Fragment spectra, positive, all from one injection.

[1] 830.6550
(116.968, 64)
(184.073, 515) C5H15NO4P+
(195.036, 1000)
(618.623, 40)
-> Level 3: PC 39:1 | C47H92NO8P | [M+H]+. RT = 8.8 min

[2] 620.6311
(266.283, 245) C18H36N+
(284.297, 39) C18H38NO+
(354.374, 77) C23H48NO+
(537.264, 9)
(602.620, 293) C41H80NO+ (loss of H2O)
(620.632, 1000) C41H82NO2+ precursor
-> The ion is C41H82NO2+. Likely class: Sphingolipids. RT = 8.9 min

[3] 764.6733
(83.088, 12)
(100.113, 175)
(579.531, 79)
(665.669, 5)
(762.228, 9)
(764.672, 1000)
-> Not annotated. RT = 8.9 min

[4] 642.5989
(341.305, 229) C21H41O3+
(607.561, 1000)
(642.602, 114) C39H80NO5+ precursor
-> Fragments are those of a diacylglycerol. Mass fits DG 18:0_18:0, C39H76O5, as [M+NH4]+. RT = 9.0 min

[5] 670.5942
(341.304, 50) C21H41O3+
(369.331, 117)
(383.315, 147) C23H43O4+
(397.330, 348) C24H45O4+
(411.348, 205) C25H47O4+
(425.360, 102)
(453.402, 37)
(467.412, 56) C29H55O4+
(481.424, 72) C30H57O4+
(509.458, 72) C32H61O4+
(537.489, 135) C34H65O4+
(565.521, 106) C36H69O4+
(635.592, 220)
(670.598, 1000) C40H80NO6+ precursor
-> Level 3: TG 37:0 | C40H76O6 | [M+NH4]+. RT = 9.0 min

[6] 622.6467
(268.300, 238) C18H38N+
(286.311, 35) C18H40NO+
(354.373, 88) C23H48NO+
(371.052, 13)
(604.636, 362) C41H82NO+ (loss of H2O)
(622.648, 1000) C41H84NO2+ precursor
-> Ion C41H84NO2+, likely [M+H]+ of C41H83NO2; structure open. RT = 9.2 min.
Ranked candidates for C41H83NO2 [M+H]+: CCCCCCCCCCCCCCCCCCCCCCC(=O)NC(C)C(O)CCCCCCCCCCCCCCC (in silico) (0.19) | none of these (0.81)

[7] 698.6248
(369.352, 52) C27H45+
(370.356, 88)
(371.358, 54)
(411.349, 64) C25H47O4+
(425.361, 270) C26H49O4+
(439.374, 271)
(453.391, 311)
(467.409, 72) C29H55O4+
(481.422, 181) C30H57O4+
(495.439, 69) C31H59O4+
(509.454, 206) C32H61O4+
(523.471, 73) C33H63O4+
(537.485, 49) C34H65O4+
(698.624, 1000) C42H84NO6+ precursor
-> [M+NH4]+ of TG 39:0, C42H80O6 (rule-based lipid annotation). RT = 9.3 min

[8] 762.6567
(463.377, 106) C29H51O4+
(465.392, 249) C29H53O4+
(467.408, 249) C29H55O4+
(489.392, 316) C31H53O4+
(491.407, 100) C31H55O4+
(517.421, 120)
(519.438, 35) C33H59O4+
(545.452, 108)
(547.469, 91) C35H63O4+
(573.486, 196) C37H65O4+
(575.501, 208) C37H67O4+
(601.514, 74)
(745.630, 96) C47H85O6+ (loss of NH3)
(762.655, 1000) C47H88NO6+ precursor
-> Lipid: TG 44:3 (C47H84O6, [M+NH4]+). Sum composition; the individual chains are not resolved. RT = 9.4 min

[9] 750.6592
(451.375, 83)
(453.392, 193) C28H53O4+
(477.390, 162)
(479.412, 75) C30H55O4+
(491.409, 85) C31H55O4+
(493.420, 48)
(505.421, 50)
(521.455, 44) C33H61O4+
(535.466, 39)
(549.482, 165)
(561.482, 65)
(563.504, 41) C36H67O4+
(575.502, 94) C37H67O4+
(750.656, 1000) C46H88NO6+ precursor
-> triacylglycerol; TG 43:2; C46H84O6; [M+NH4]+. RT = 9.5 min

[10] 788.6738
(489.393, 84) C31H53O4+
(491.408, 139) C31H55O4+
(493.421, 179)
(515.403, 82)
(517.423, 70) C33H57O4+
(543.438, 70) C35H59O4+
(547.470, 51) C35H63O4+
(571.464, 57) C36H61NO4+•
(573.481, 135)
(575.497, 48)
(599.500, 67) C39H67O4+
(601.514, 95)
(771.640, 114)
(788.668, 1000) C49H90NO6+ precursor
-> Formula only (level 4): ion C49H90NO6+; adduct uncertain. RT = 9.5 min

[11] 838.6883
(493.423, 118) C31H57O4+
(517.424, 29) C33H57O4+
(519.442, 42) C33H59O4+
(523.468, 36)
(537.448, 24) C33H61O5+
(541.419, 25)
(551.500, 149) C35H67O4+
(565.480, 449) C35H65O5+
(567.438, 20) C37H59O4+
(593.512, 46) C37H69O5+
(599.498, 98)
(621.485, 21) C41H65O4+
(821.660, 98)
(838.697, 1000) C53H92NO6+ precursor
-> The ion is C53H92NO6+. RT = 9.5 min

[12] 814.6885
(515.406, 28)
(517.422, 152) C33H57O4+
(519.438, 205) C33H59O4+
(521.452, 116)
(541.419, 30)
(543.438, 86) C35H59O4+
(569.453, 47) C37H61O4+
(571.467, 63)
(573.479, 46) C36H63NO4+•
(575.500, 41) C37H67O4+
(597.483, 132)
(599.498, 77)
(797.660, 175)
(814.684, 1000) C51H92NO6+ precursor
-> Level 4: C51H92NO6+. RT = 9.6 min

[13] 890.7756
(279.233, 28) C18H31O2+
(545.453, 18)
(571.471, 56)
(575.501, 74) C37H67O4+
(577.517, 468) C37H69O4+
(589.480, 28) C37H65O5+
(591.496, 549) C37H67O5+
(593.510, 90) C37H69O5+
(595.469, 28)
(597.486, 18)
(603.532, 108) C39H71O4+
(617.512, 578) C39H69O5+
(873.746, 232)
(890.764, 1000)
-> The ion is C55H104NO7+. RT = 9.6 min

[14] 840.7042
(519.438, 182) C33H59O4+
(521.454, 201) C33H61O4+
(543.437, 82)
(545.453, 71)
(547.468, 76)
(567.440, 31) C37H59O4+
(569.452, 77)
(573.483, 77)
(595.467, 80)
(597.483, 50)
(599.497, 43)
(623.494, 44) C40H65NO4+•
(823.674, 146)
(840.698, 1000)
-> Precursor ion composition C53H94NO6+; no structure assigned. RT = 9.7 min

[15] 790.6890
(491.408, 445) C31H55O4+
(493.423, 791) C31H57O4+
(495.438, 589) C31H59O4+
(517.422, 694) C33H57O4+
(519.438, 409) C33H59O4+
(521.454, 164) C33H61O4+
(545.454, 594) C35H61O4+
(547.470, 298) C35H63O4+
(573.485, 576) C37H65O4+
(575.500, 559)
(601.515, 315)
(755.650, 86)
(773.660, 280)
(790.684, 1000) C49H92NO6+ precursor
-> Formula only (level 4): ion C49H92NO6+; adduct uncertain. RT = 9.7 min

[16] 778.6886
(479.406, 134)
(481.424, 257) C30H57O4+
(493.424, 73) C31H57O4+
(505.424, 187) C32H57O4+
(507.437, 124)
(519.440, 147) C33H59O4+
(521.453, 112) C33H61O4+
(533.454, 94) C34H61O4+
(535.468, 79)
(561.480, 157) C35H63NO4+•
(563.503, 61) C36H67O4+
(575.499, 111)
(577.516, 93) C37H69O4+
(778.687, 1000) C48H92NO6+ precursor
-> The ion is C48H92NO6+. RT = 9.8 min

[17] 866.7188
(311.236, 42) C22H31O+
(521.453, 434)
(545.453, 90) C35H61O4+
(547.468, 150)
(565.475, 44) C34H63NO5+•
(569.449, 47) C36H59NO4+•
(571.469, 39)
(593.507, 138) C36H67NO5+•
(595.468, 75)
(599.498, 49)
(621.485, 101) C41H65O4+
(623.496, 68) C40H65NO4+•
(849.690, 145)
(866.715, 1000) C55H96NO6+ precursor
-> Formula only (level 4): ion C55H96NO6+; adduct uncertain. RT = 9.8 min

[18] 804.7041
(505.423, 80) C32H57O4+
(507.438, 227) C32H59O4+
(509.454, 136) C32H61O4+
(519.437, 63)
(531.438, 85) C34H59O4+
(533.452, 109)
(545.454, 167) C35H61O4+
(547.466, 116)
(559.467, 128)
(561.481, 109)
(573.483, 59)
(575.495, 63) C36H65NO4+•
(787.671, 82)
(804.701, 1000) C50H94NO6+ precursor
-> Formula only (level 4): ion C50H94NO6+; adduct uncertain. RT = 9.8 min

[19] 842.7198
(521.454, 128) C33H61O4+
(543.438, 119) C35H59O4+
(545.453, 510)
(547.468, 692)
(549.484, 298)
(569.453, 245)
(571.468, 391)
(573.484, 140)
(575.499, 88)
(597.483, 519)
(599.498, 152)
(807.680, 88)
(825.690, 508)
(842.713, 1000)
-> Precursor ion composition C53H96NO6+; no structure assigned. RT = 9.8 min

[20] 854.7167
(509.452, 26)
(533.454, 56) C34H61O4+
(535.467, 128)
(557.451, 29)
(583.471, 24) C38H63O4+
(595.471, 24) C39H63O4+
(597.486, 56) C39H65O4+
(599.496, 166) C38H65NO4+•
(601.514, 23)
(772.646, 236) C48H86NO6+ (loss of C6H10)
(836.775, 38)
(837.694, 86) C54H93O6+ (loss of NH3)
(847.674, 25)
(854.713, 1000)
-> Level 4: C54H96NO6+. RT = 9.9 min

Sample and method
Source: Homo sapiens
Study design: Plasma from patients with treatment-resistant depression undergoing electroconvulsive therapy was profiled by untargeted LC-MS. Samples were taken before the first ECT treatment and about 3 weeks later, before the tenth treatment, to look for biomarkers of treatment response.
Treatment: electroconvulsive therapy
Time: baseline before first ECT
Method: QTOF positive mode
Material: blood plasma
Clinical group: treatment-resistant depression
Data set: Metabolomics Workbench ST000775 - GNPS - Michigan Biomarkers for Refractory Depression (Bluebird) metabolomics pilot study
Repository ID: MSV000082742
